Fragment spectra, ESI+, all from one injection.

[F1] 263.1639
**dominant** 263.1639 [C16H23O3+ precursor]; 149.0961 [C10H13O+]
**intermediate** 245.1536 [C16H21O2+ (loss of H2O)]; 231.1016; 203.1429 [C14H19O+ (loss of C2H4O2)]; 203.1066 [C13H15O2+ (loss of C3H8O)]; 189.1272 [C13H17O+ (loss of C3H6O2)]; 189.0909 [C12H13O2+ (loss of C4H10O)]; 161.0959 [C11H13O+]; 147.0804 [C10H11O+]; 133.1012; 119.0857 [C9H11+]; 95.0496 [C6H7O+]
**minor** 207.1014 [C12H15O3+ (loss of C4H8)]; 185.1324 [C14H17+ (loss of C2H6O3)]; 175.1479 [C13H19+ (loss of C3H4O3)]; 159.1167 [C12H15+]; 157.1011 [C12H13+]; 143.0855 [C11H11+]; 121.1013; 107.0859 [C8H11+]; 105.0702 [C8H9+]
ID: Ion C16H23O3+, likely [M+H]+ of C16H22O3; structure open. Retention time: 8.4 min.

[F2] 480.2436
**dominant** 155.0703 [C8H11O3+]; 87.0446 [C4H7O2+]
**intermediate** 291.1437 [C13H23O7+]; 259.1175 [C12H19O6+]; 205.1070 [C9H17O5+]; 173.0809 [C8H13O4+]; 119.0705 [C5H11O3+]; 101.0601 [C5H9O2+]
**minor** 377.1804 [C17H29O9+]; 345.1540 [C16H25O8+]; 273.1332; 241.1065 [C12H17O5+]; 191.0913 [C8H15O5+]; 187.0966 [C9H15O4+]; 121.1015; 109.0652; 107.0857; 105.0550; 95.0860; 95.0497; 93.0704; 81.0705
ID: Ion C21H38NO11+, likely [M+NH4]+ of C21H34O11; structure open. Class: Carboxylic acids and derivatives. Retention time: 8.4 min.
Candidates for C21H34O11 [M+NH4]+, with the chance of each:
COC(=O)CC(C)OC(=O)CC(C)OC(=O)CC(C)OC(=O)CC(C)OC(=O)CC(C)O (in silico) 18%
other 82%

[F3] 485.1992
**dominant** 485.1991 [C21H34NaO11+ precursor]
**intermediate** 381.1520 [C17H26NaO8+]; 299.1100 [C12H20NaO7+]; 295.1151 [C13H20NaO6+]; 213.0733 [C8H14NaO5+]; 209.0784 [C9H14NaO4+]; 195.0630 [C8H12NaO4+]
**minor** 385.1470 [C16H26NaO9+]; 281.0994 [C12H18NaO6+]; 147.0804 [C10H11O+]; 145.1010; 133.1012; 123.0806 [C8H11O+]; 121.1013; 119.0858 [C9H11+]; 109.0650 [C7H9O+]; 107.0860 [C8H11+]; 105.0701 [C8H9+]; 95.0861 [C7H11+]; 95.0498 [C6H7O+]; 93.0703 [C7H9+]; 81.0705 [C6H9+]
ID: Ion C21H34NaO11+, likely [M+Na]+ of C21H34O11; structure open. Retention time: 8.4 min.
Candidates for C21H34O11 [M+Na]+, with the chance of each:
COC(=O)CC(C)OC(=O)CC(C)OC(=O)CC(C)OC(=O)CC(C)OC(=O)CC(C)O (in silico) 23%
other 77%

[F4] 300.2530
**dominant** 282.2425 [C17H32NO2+ (loss of H2O)]; 104.1073 [C5H14NO+]
**intermediate** 300.2531 [C17H34NO3+ precursor]; 201.0909; 173.0960; 112.0760 [C6H10NO+]; 95.0860 [C7H11+]; 87.0810 [C5H11O+]; 86.0970 [C5H12N+]
**minor** 264.2318 [C17H30NO+ (loss of 2 H2O)]; 251.1276; 233.1172; 223.1326; 219.1015; 205.1222; 191.1066; 161.1325 [C12H17+]; 159.0805; 123.0806 [C8H11O+]; 121.1013; 119.0858 [C9H11+]; 81.0704 [C6H9+]
ID: Ion C17H34NO3+, likely [M+H]+ of C17H33NO3; structure open. Retention time: 8.4 min.

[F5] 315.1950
**dominant** 315.1959 [C20H27O3+ precursor]
**intermediate** 297.1855; 259.1329; 213.1274 [C15H17O+]; 171.1167 [C13H15+]; 159.1167 [C12H15+]; 159.0804 [C11H11O+]; 157.1015 [C12H13+]; 149.0961 [C10H13O+]; 145.1011; 135.0805; 133.1012; 131.0856; 121.1014; 119.0858 [C9H11+]; 109.1016 [C8H13+]; 107.0859 [C8H11+]; 105.0703 [C8H9+]; 95.0860 [C7H11+]; 95.0496 [C6H7O+]; 93.0704 [C7H9+]; 81.0705 [C6H9+]
ID: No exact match. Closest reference: 9-hydroxy-1,4a-dimethyl-7-propan-2-yl-2,3,4,9,10,10a-hexahydrophenanthrene-1-carboxylic acid, CC(C)c1ccc2c(c1)C(O)CC1C(C)(C(=O)O)CCCC21C ([M+H]+ 317.2111), shifted by -2.0157 (-H2). Formula C20H26O3, [M+H]+. The scaffold is a hypothesis. Retention time: 8.5 min.

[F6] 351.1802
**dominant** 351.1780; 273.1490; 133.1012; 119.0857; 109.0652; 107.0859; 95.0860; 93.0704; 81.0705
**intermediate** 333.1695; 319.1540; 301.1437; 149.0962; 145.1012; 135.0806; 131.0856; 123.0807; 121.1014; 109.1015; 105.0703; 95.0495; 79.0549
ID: No annotation. Retention time: 8.5 min.

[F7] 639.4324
**dominant** 285.1808 [C14H25N2O4+]; 210.1125 [C11H16NO3+]; 100.1125 [C6H14N+]
**intermediate** 639.4363 [C33H59N4O8+ precursor]; 307.2014 [C17H27N2O3+]; 182.1540 [C11H20NO+]; 170.1176 [C9H16NO2+]; 146.1176 [C7H16NO2+]; 88.0762 [C4H10NO+]
**minor** 452.3124 [C24H42N3O5+]; 426.2938; 355.2585; 281.1859 [C15H25N2O3+]; 267.1703 [C14H23N2O3+]; 254.1389; 210.1488; 126.0550; 116.0705; 98.0607; 97.0652 [C6H9O+]; 86.0970 [C5H12N+]; 85.0892
ID: Ion C33H59N4O8+, likely [M+H]+ of C33H58N4O8; structure open. Retention time: 8.6 min.

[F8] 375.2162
**dominant** 311.1639 [C20H23O3+ (loss of C2H8O2)]; 269.1534 [C18H21O2+]
**intermediate** 343.1902 [C21H27O4+ (loss of CH4O)]; 315.1953 [C20H27O3+ (loss of C2H4O2)]; 293.1534 [C20H21O2+ (loss of C2H10O3)]; 283.1688 [C19H23O2+ (loss of C3H8O3)]; 265.1585 [C19H21O+]; 217.1222 [C14H17O2+]; 185.0960 [C13H13O+]; 157.1011 [C12H13+]; 145.1012; 143.0702 [C7H11O3+]; 115.0756 [C6H11O2+]
**minor** 375.2157 [C22H31O5+ precursor]; 265.0806; 243.1380 [C16H19O2+]; 223.1481 [C17H19+]; 139.0754 [C8H11O2+]; 131.0855; 123.0442 [C7H7O2+]; 119.0857 [C9H11+]; 109.0651 [C7H9O+]
ID: Composition C22H31O5+; not identified further. Retention time: 8.6 min.

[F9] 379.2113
**dominant** 293.1533 [C20H21O2+ (loss of CH10O4)]; 149.0596 [C9H9O2+]
**intermediate** 361.2009 [C21H29O5+ (loss of H2O)]; 343.1902 [C21H27O4+ (loss of 2 H2O)]; 329.1742 [C20H25O4+ (loss of CH6O2)]; 311.1638 [C20H23O3+ (loss of CH8O3)]; 287.1276; 273.1119; 269.1533 [C18H21O2+]; 265.1585 [C19H21O+]; 263.1276 [C15H19O4+]; 255.1013; 245.1170 [C15H17O3+]; 227.1066; 223.1479; 221.1166 [C13H17O3+]; 203.1065 [C13H15O2+]; 191.0702 [C11H11O3+]; 163.0752 [C10H11O2+]; 157.1010 [C12H13+]; 137.0960 [C9H13O+]; 119.0857 [C9H11+]
ID: Composition C21H31O6+; not identified further. Retention time: 8.6 min.

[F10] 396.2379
**dominant** 379.2114 [C21H31O6+ (loss of NH3)]; 361.2007 [C21H29O5+ (loss of H2O + NH3)]; 325.1795 [C21H25O3+ (loss of H9NO3)]; 311.1637 [C20H23O3+ (loss of CH11NO3)]; 293.1531 [C20H21O2+]; 191.0701 [C11H11O3+]; 149.0596 [C9H9O2+]
**intermediate** 343.1900 [C21H27O4+ (loss of 2 H2O + NH3)]; 329.1741 [C20H25O4+ (loss of CH9NO2)]; 295.1536 [C16H23O5+]; 287.1274; 273.1119; 269.1532 [C18H21O2+]; 265.1585 [C19H21O+]; 263.1275 [C15H19O4+]; 255.1012; 227.1068; 223.1477; 223.0953; 221.1167 [C13H17O3+]; 203.1064 [C13H15O2+]; 137.0960 [C9H13O+]
ID: Ion C21H34NO6+, likely [M+NH4]+ of C21H30O6; structure open. Retention time: 8.6 min.

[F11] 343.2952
**dominant** 240.2321 [C15H30NO+]
**intermediate** 311.1639; 269.1535
**minor** 293.1533; 283.1694; 265.1586; 247.1489; 243.1379; 237.1639; 223.1481; 195.1168; 183.1744; 183.1169; 157.1011; 149.0596; 145.1011; 131.0857; 119.0858; 109.1015; 105.0702; 95.0860; 81.0705
ID: Composition C19H39N2O3+; not identified further. Retention time: 8.6 min.

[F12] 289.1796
**dominant** 151.0753 [C9H11O2+]
**intermediate** 289.1796 [C18H25O3+ precursor]; 271.1693 [C18H23O2+ (loss of H2O)]; 229.1220 [C15H17O2+ (loss of C3H8O)]; 133.1012; 109.0651 [C7H9O+]; 105.0703 [C8H9+]
**minor** 271.1335; 257.1168; 243.1745 [C17H23O+ (loss of CH2O2)]; 229.1583 [C16H21O+ (loss of C2H4O2)]; 187.1118 [C13H15O+]; 171.1166 [C13H15+]; 145.1012; 121.1013; 119.0857 [C9H11+]; 109.1015 [C8H13+]; 107.0858 [C8H11+]; 95.0860 [C7H11+]; 93.0704 [C7H9+]; 85.0289 [C4H5O2+]; 81.0704 [C6H9+]
ID: Composition C18H25O3+; not identified further. Retention time: 8.7 min.

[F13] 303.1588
**dominant** 303.1586 [C18H23O4+ precursor]
**intermediate** 285.1852; 285.1489 [C18H21O3+ (loss of H2O)]; 257.1539 [C17H21O2+ (loss of CH2O2)]; 254.1466; 245.1171 [C15H17O3+ (loss of C3H6O)]; 243.1374 [C16H19O2+ (loss of C2H4O2)]; 225.1275 [C16H17O+ (loss of C2H6O3)]; 219.1014 [C13H15O3+ (loss of C5H8O)]; 203.1067 [C13H15O2+]; 201.0911 [C13H13O2+]; 157.1012 [C12H13+]; 145.1012; 133.1013; 131.0856; 119.0857 [C9H11+]; 107.0859 [C8H11+]; 105.0702 [C8H9+]; 95.0860 [C7H11+]; 95.0497 [C6H7O+]; 93.0704 [C7H9+]; 81.0705 [C6H9+]
ID: Composition C18H23O4+; not identified further. Retention time: 8.7 min.

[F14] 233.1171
**dominant** 233.1172 [C14H17O3+ precursor]; 201.0909 [C13H13O2+ (loss of CH4O)]; 173.0960 [C12H13O+ (loss of C2H4O2)]; 159.0804 [C11H11O+ (loss of C3H6O2)]; 145.1011; 131.0856
**intermediate** 215.1428; 215.1070 [C14H15O2+ (loss of H2O)]; 187.1479; 187.1117 [C13H15O+ (loss of CH2O2)]; 173.1323; 159.1167 [C12H15+ (loss of C2H2O3)]; 155.0855 [C12H11+ (loss of C2H6O3)]; 145.0647 [C10H9O+ (loss of C4H8O2)]; 137.0960 [C9H13O+ (loss of C5H4O2)]; 133.1012; 119.0857 [C9H11+]; 117.0701 [C9H9+]; 107.0858 [C8H11+]; 105.0702 [C8H9+]; 95.0860 [C7H11+]; 91.0546 [C7H7+]
ID: Composition C14H17O3+; not identified further. Retention time: 8.7 min.

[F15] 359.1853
**dominant** 359.1839 [C21H27O5+ precursor]; 309.1481 [C20H21O3+ (loss of CH6O2)]; 281.1532 [C19H21O2+ (loss of C2H6O3)]
**intermediate** 341.1744 [C21H25O4+ (loss of H2O)]; 327.1597 [C20H23O4+ (loss of CH4O)]; 299.1646 [C19H23O3+ (loss of C2H4O2)]; 267.1382 [C18H19O2+ (loss of C3H8O3)]; 239.1431 [C17H19O+]; 217.0857 [C13H13O3+]; 199.1118 [C14H15O+]; 186.0909; 173.0961 [C12H13O+]; 149.0960 [C10H13O+]; 145.1012; 135.0804; 131.0857; 119.0857 [C9H11+]; 107.0859 [C8H11+]; 105.0702 [C8H9+]; 95.0860 [C7H11+]; 93.0703 [C7H9+]; 81.0705 [C6H9+]
ID: Composition C21H27O5+; not identified further. Retention time: 8.7 min.

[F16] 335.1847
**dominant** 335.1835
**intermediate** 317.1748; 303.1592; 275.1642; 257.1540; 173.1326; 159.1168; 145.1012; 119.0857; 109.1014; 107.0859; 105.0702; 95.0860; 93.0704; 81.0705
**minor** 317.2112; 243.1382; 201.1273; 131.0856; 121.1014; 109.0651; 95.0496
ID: Unknown. Retention time: 8.8 min.

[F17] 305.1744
**dominant** 305.1736 [C18H25O4+ precursor]
**intermediate** 287.2002; 287.1639 [C18H23O3+ (loss of H2O)]; 245.1537 [C16H21O2+ (loss of C2H4O2)]; 245.1171 [C15H17O3+ (loss of C3H8O)]; 227.1429 [C16H19O+ (loss of C2H6O3)]; 185.1326 [C14H17+]; 171.1167 [C13H15+]; 161.1324 [C12H17+]; 161.0961 [C11H13O+]; 159.1168 [C12H15+]; 157.1012 [C12H13+]; 145.1013; 133.1013; 121.1014; 119.0857 [C9H11+]; 109.0651 [C7H9O+]; 107.0859 [C8H11+]; 105.0702 [C8H9+]; 95.0860 [C7H11+]; 93.0704 [C7H9+]; 81.0704 [C6H9+]
ID: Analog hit: parthenolide | C=C1C(=O)OC2C1CCC(C)=CCCC1(C)OC21 | [M+H]+ | delta +56.0262 | +C3H4O. Formula C18H24O4, [M+H]+. Treat the relationship as a lead only. Retention time: 8.8 min.

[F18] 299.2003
**dominant** 299.2003 [C20H27O2+ precursor]
**intermediate** 257.1897 [C18H25O+ (loss of C2H2O)]; 256.1819 [C18H24O+•]
**minor** 255.1740 [C18H23O+ (loss of C2H4O)]; 243.1377 [C16H19O2+ (loss of C4H8)]; 241.1585 [C17H21O+ (loss of C3H6O)]; 229.1221 [C15H17O2+ (loss of C5H10)]; 203.1429 [C14H19O+ (loss of C6H8O)]; 201.1274 [C14H17O+ (loss of C6H10O)]; 189.1274 [C13H17O+]; 187.1117 [C13H15O+]; 163.0752 [C10H11O2+]; 161.1323 [C12H17+]; 145.1011; 137.0960 [C9H13O+]; 135.1168 [C10H15+]; 135.0804; 123.0805 [C8H11O+]; 121.1013; 109.0651 [C7H9O+]; 107.0858 [C8H11+]; 93.0703 [C7H9+]
ID: Composition C20H27O2+; not identified further. Retention time: 8.8 min.

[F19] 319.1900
**dominant** 319.1900 [C19H27O4+ precursor]
**intermediate** 301.1800 [C19H25O3+ (loss of H2O)]; 287.1284; 259.1335 [C16H19O3+ (loss of C3H8O)]; 227.1068; 199.1118 [C14H15O+]; 185.0961 [C13H13O+]; 173.0962 [C12H13O+]; 171.1167 [C13H15+]; 157.1011 [C12H13+]; 145.1012; 135.0804; 131.0856; 121.1014; 119.0857 [C9H11+]; 109.0651 [C7H9O+]; 107.0859 [C8H11+]; 105.0702 [C8H9+]; 95.0860 [C7H11+]; 95.0496 [C6H7O+]; 93.0704 [C7H9+]; 81.0705 [C6H9+]
ID: Composition C19H27O4+; not identified further. Retention time: 8.8 min.

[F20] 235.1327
**dominant** 235.1325 [C14H19O3+ precursor]; 175.1117 [C12H15O+ (loss of C2H4O2)]; 161.0961 [C11H13O+ (loss of C3H6O2)]
**intermediate** 217.1585; 217.1226 [C14H17O2+ (loss of H2O)]; 203.1067 [C13H15O2+ (loss of CH4O)]; 189.1274 [C13H17O+ (loss of CH2O2)]; 175.1479; 175.0756 [C11H11O2+ (loss of C3H8O)]; 161.1324 [C12H17+ (loss of C2H2O3)]; 157.1012 [C12H13+ (loss of C2H6O3)]; 147.1168 [C11H15+ (loss of C3H4O3)]; 143.0856 [C11H11+ (loss of C3H8O3)]; 133.1013; 133.0649 [C9H9O+]; 121.1014; 119.0857 [C9H11+]; 119.0494 [C8H7O+]; 107.0859 [C8H11+]; 105.0703 [C8H9+]; 93.0704 [C7H9+]; 91.0548 [C7H7+]
ID: Composition C14H19O3+; not identified further. Retention time: 8.8 min.

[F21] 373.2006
**dominant** 373.1999 [C22H29O5+ precursor]
**intermediate** 355.1904 [C22H27O4+ (loss of H2O)]; 328.2482; 158.1175; 157.1013 [C12H13+]; 145.1012; 135.0805; 133.1013; 131.0856; 121.1013; 121.0650 [C8H9O+]; 119.0857 [C9H11+]; 117.0701 [C9H9+]; 109.0652 [C7H9O+]; 107.0859 [C8H11+]; 105.0703 [C8H9+]; 95.0860 [C7H11+]; 95.0497 [C6H7O+]; 93.0704 [C7H9+]; 91.0547 [C7H7+]; 81.0705 [C6H9+]; 79.0549 [C6H7+]
ID: Composition C22H29O5+; not identified further. Retention time: 8.8 min.

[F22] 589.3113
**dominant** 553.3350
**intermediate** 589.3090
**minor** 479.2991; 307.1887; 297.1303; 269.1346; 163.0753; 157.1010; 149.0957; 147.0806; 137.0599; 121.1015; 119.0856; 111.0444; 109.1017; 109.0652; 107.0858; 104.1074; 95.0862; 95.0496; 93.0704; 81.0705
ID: Unassigned. Retention time: 8.9 min.

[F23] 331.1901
**dominant** 331.1902 [C20H27O4+ precursor]
**intermediate** 313.1798 [C20H25O3+ (loss of H2O)]; 285.1850 [C19H25O2+ (loss of CH2O2)]; 173.0960 [C12H13O+]; 169.1009 [C13H13+]; 161.0960 [C11H13O+]; 157.1010 [C12H13+]; 149.0961 [C10H13O+]; 147.0804 [C10H11O+]; 145.1012; 143.0855 [C11H11+]; 135.0805; 133.1012; 131.0858; 121.1014; 119.0858 [C9H11+]; 107.0859 [C8H11+]; 105.0703 [C8H9+]; 95.0861 [C7H11+]; 93.0704 [C7H9+]; 91.0547 [C7H7+]; 81.0705 [C6H9+]
ID: Composition C20H27O4+; not identified further. Retention time: 8.9 min.

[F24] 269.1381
**dominant** 237.1120 [C13H17O4+ (loss of CH4O)]; 195.1015 [C11H15O3+ (loss of C3H6O2)]
**intermediate** 269.1381 [C14H21O5+ precursor]; 209.1165 [C12H17O3+ (loss of C2H4O2)]; 177.0910 [C11H13O2+ (loss of C3H8O3)]; 167.1066 [C10H15O2+]; 149.0961 [C10H13O+]; 135.0805; 121.1014; 107.0859 [C8H11+]
**minor** 219.1378; 205.0860 [C12H13O3+ (loss of C2H8O2)]; 177.1273 [C12H17O+ (loss of C2H4O4)]; 159.1167 [C12H15+]; 145.1012; 139.1117 [C9H15O+]; 133.1013; 131.0856; 119.0858 [C9H11+]; 109.1015 [C8H13+]; 105.0702 [C8H9+]; 93.0704 [C7H9+]
ID: Ion C14H21O5+, likely [M+H]+ of C14H20O5; structure open. Retention time: 8.9 min.

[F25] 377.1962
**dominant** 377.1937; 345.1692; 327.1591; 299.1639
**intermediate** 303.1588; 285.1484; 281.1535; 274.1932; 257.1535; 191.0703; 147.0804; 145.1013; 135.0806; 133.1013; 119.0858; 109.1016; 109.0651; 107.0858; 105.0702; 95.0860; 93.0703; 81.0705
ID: No annotation. Retention time: 8.9 min.

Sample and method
Source given for the study: environmental samples
Mass spectrometer: Q Exactive
Material: seawater dissolved organic matter
Extract: PPL solid-phase extraction
Method: positive mode
Project: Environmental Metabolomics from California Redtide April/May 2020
